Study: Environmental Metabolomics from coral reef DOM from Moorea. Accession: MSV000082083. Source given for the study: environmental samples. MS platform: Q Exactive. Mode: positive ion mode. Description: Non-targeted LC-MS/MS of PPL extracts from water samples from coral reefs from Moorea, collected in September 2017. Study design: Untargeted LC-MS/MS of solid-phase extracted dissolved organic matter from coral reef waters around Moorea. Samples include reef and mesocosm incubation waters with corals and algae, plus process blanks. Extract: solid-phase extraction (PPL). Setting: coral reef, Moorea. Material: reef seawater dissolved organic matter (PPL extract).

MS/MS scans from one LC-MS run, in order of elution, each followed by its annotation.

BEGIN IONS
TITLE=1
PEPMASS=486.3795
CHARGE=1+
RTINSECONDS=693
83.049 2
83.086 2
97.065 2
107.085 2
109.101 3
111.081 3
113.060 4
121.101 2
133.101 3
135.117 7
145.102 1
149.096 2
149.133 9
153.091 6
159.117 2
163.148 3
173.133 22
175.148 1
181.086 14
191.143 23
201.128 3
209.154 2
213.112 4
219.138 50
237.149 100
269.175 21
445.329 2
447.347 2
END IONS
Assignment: C27H52NO6+; most likely C27H48O6 as [M+NH4]+. No structure assigned.
Peak formulas, by exact mass: 269.175 C15H25O4+; 237.149 C14H21O3+; 219.138 C14H19O2+; 191.143 C13H19O+; 181.086 C10H13O3+; 173.133 C13H17+; 153.091 C9H13O2+; 149.133 C11H17+; 135.117 C10H15+; 113.060 C6H9O2+

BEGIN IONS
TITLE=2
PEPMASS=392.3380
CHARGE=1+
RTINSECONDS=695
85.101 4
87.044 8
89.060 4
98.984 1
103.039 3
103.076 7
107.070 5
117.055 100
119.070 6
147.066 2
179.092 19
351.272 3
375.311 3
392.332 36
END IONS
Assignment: C21H46NO5+; most likely C21H42O5 as [M+NH4]+. No structure assigned.
Possible structures for C21H42O5 [M+NH4]+ (probability): CCCCCCCCCCCCCCOCCOCCOCC(=O)OC (in silico): 17%; none of these: 83%
Peak formulas, by exact mass: 179.092 C7H15O5+; 119.070 C5H11O3+; 117.055 C5H9O3+; 107.070 C4H11O3+; 103.076 C5H11O2+; 87.044 C4H7O2+; 85.101 C6H13+

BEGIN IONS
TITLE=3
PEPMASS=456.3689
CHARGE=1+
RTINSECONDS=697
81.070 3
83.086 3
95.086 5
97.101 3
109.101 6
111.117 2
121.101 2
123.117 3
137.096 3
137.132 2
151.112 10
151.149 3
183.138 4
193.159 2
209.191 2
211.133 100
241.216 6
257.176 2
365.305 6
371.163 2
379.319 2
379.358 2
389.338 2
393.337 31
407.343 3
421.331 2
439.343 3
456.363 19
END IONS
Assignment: Composition C26H50NO5+; not identified further.
Peak formulas, by exact mass: 393.337 C25H45O3+ loss of CH5NO2; 365.305 C23H41O3+ loss of C3H9NO2; 241.216 C15H29O2+; 211.133 C12H19O3+; 183.138 C11H19O2+; 151.112 C10H15O+; 109.101 C8H13+; 95.086 C7H11+

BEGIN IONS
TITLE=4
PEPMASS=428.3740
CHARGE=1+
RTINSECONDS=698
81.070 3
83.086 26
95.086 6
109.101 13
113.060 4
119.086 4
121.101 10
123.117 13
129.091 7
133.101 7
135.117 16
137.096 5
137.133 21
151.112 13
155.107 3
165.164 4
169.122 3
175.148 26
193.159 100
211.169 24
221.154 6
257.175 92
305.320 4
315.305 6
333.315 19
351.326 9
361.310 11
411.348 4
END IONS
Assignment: Composition C25H50NO4+; not identified further.
Peak formulas, by exact mass: 361.310 C24H41O2+ loss of CH9NO2; 351.326 C23H43O2+ loss of C2H7NO2; 333.315 C23H41O+ loss of C2H9NO3; 315.305 C23H39+ loss of C2H11NO4; 305.320 C22H41+ loss of C3H9NO4; 257.175 C14H25O4+ loss of C11H25N; 221.154 C14H21O2+; 211.169 C13H23O2+; 193.159 C13H21O+; 175.148 C13H19+; 165.164 C12H21+; 151.112 C10H15O+; 137.133 C10H17+; 137.096 C9H13O+; 135.117 C10H15+; 133.101 C10H13+; 129.091 C7H13O2+; 123.117 C9H15+; 121.101 C9H13+; 119.086 C9H11+; 109.101 C8H13+; 95.086 C7H11+; 83.086 C6H11+

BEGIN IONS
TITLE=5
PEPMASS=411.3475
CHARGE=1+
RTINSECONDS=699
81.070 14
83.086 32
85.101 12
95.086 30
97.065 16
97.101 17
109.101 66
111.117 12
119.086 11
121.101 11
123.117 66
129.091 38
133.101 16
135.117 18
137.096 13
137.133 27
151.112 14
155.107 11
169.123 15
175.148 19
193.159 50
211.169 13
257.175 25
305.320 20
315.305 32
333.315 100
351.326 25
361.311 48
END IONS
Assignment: C25H47O4+; most likely C25H46O4 as [M+H]+. No structure assigned.
Peak formulas, by exact mass: 361.311 C24H41O2+ loss of CH6O2; 351.326 C23H43O2+ loss of C2H4O2; 333.315 C23H41O+ loss of C2H6O3; 315.305 C23H39+ loss of C2H8O4; 305.320 C22H41+ loss of C3H6O4; 257.175 C14H25O4+ loss of C11H22; 211.169 C13H23O2+; 193.159 C13H21O+; 175.148 C13H19+; 169.123 C10H17O2+; 155.107 C9H15O2+; 151.112 C10H15O+; 137.133 C10H17+; 137.096 C9H13O+; 135.117 C10H15+; 133.101 C10H13+; 129.091 C7H13O2+; 123.117 C9H15+; 121.101 C9H13+; 119.086 C9H11+; 111.117 C8H15+; 109.101 C8H13+; 97.101 C7H13+; 97.065 C6H9O+; 95.086 C7H11+; 85.101 C6H13+; 83.086 C6H11+; 81.070 C6H9+

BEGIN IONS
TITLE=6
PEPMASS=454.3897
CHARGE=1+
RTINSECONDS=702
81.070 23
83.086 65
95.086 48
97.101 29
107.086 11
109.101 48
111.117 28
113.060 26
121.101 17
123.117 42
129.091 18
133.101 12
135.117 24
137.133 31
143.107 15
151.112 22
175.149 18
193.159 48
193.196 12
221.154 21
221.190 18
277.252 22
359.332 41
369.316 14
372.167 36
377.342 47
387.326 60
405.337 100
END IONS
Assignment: C27H52NO4+; most likely C27H48O4 as [M+NH4]+. No structure assigned.
Peak formulas, by exact mass: 405.337 C26H45O3+ loss of CH7NO; 387.326 C26H43O2+ loss of CH9NO2; 377.342 C25H45O2+ loss of C2H7NO2; 369.316 C26H41O+ loss of CH11NO3; 359.332 C25H43O+ loss of C2H9NO3; 277.252 C19H33O+ loss of C8H19NO3; 221.190 C15H25O+; 221.154 C14H21O2+; 193.196 C14H25+; 193.159 C13H21O+; 175.149 C13H19+; 151.112 C10H15O+; 143.107 C8H15O2+; 137.133 C10H17+; 135.117 C10H15+; 133.101 C10H13+; 129.091 C7H13O2+; 123.117 C9H15+; 121.101 C9H13+; 113.060 C6H9O2+; 111.117 C8H15+; 109.101 C8H13+; 107.086 C8H11+; 97.101 C7H13+; 95.086 C7H11+; 83.086 C6H11+; 81.070 C6H9+

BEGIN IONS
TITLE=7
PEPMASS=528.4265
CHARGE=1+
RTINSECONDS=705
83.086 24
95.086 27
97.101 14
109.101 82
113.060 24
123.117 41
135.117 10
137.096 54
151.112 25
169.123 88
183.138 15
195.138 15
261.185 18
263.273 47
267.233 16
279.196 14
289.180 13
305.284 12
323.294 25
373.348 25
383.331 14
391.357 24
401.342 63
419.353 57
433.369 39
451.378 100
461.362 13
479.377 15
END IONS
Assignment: C30H58NO6+; most likely C30H54O6 as [M+NH4]+. No structure assigned.
Peak formulas, by exact mass: 479.377 C29H51O5+ loss of CH7NO; 461.362 C29H49O4+ loss of CH9NO2; 451.378 C28H51O4+ loss of C2H7NO2; 433.369 C28H49O3+ loss of C2H9NO3; 419.353 C27H47O3+ loss of C3H11NO3; 401.342 C27H45O2+ loss of C3H13NO4; 391.357 C26H47O2+ loss of C4H11NO4; 383.331 C27H43O+ loss of C3H15NO5; 323.294 C21H39O2+; 305.284 C21H37O+; 289.180 C18H25O3+; 279.196 C17H27O3+; 267.233 C17H31O2+; 263.273 C19H35+; 261.185 C17H25O2+; 195.138 C12H19O2+; 183.138 C11H19O2+; 169.123 C10H17O2+; 151.112 C10H15O+; 137.096 C9H13O+; 135.117 C10H15+; 123.117 C9H15+; 113.060 C6H9O2+; 109.101 C8H13+; 97.101 C7H13+; 95.086 C7H11+; 83.086 C6H11+

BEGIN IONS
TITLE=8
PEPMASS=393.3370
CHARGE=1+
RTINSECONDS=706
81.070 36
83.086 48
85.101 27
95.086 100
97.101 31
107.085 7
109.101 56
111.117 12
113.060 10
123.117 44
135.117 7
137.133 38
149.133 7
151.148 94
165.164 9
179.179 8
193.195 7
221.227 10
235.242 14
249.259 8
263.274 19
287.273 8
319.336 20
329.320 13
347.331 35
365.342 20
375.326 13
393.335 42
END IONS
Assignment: Ion formula probably C25H45O3+.
Peak formulas, by exact mass: 393.335 C25H45O3+ precursor; 375.326 C25H43O2+ loss of H2O; 365.342 C24H45O2+ loss of CO; 347.331 C24H43O+ loss of CH2O2; 329.320 C24H41+ loss of CH2O2 + H2O; 319.336 C23H43+ loss of C2H2O3; 287.273 C21H35+ loss of C4H10O3; 263.274 C19H35+ loss of C6H10O3; 249.259 C18H33+ loss of C7H12O3; 235.242 C17H31+ loss of C8H14O3; 221.227 C16H29+ loss of C9H16O3; 193.195 C14H25+; 179.179 C13H23+; 165.164 C12H21+; 151.148 C11H19+; 149.133 C11H17+; 137.133 C10H17+; 135.117 C10H15+; 123.117 C9H15+; 113.060 C6H9O2+; 111.117 C8H15+; 109.101 C8H13+; 107.085 C8H11+; 97.101 C7H13+; 95.086 C7H11+; 85.101 C6H13+; 83.086 C6H11+; 81.070 C6H9+
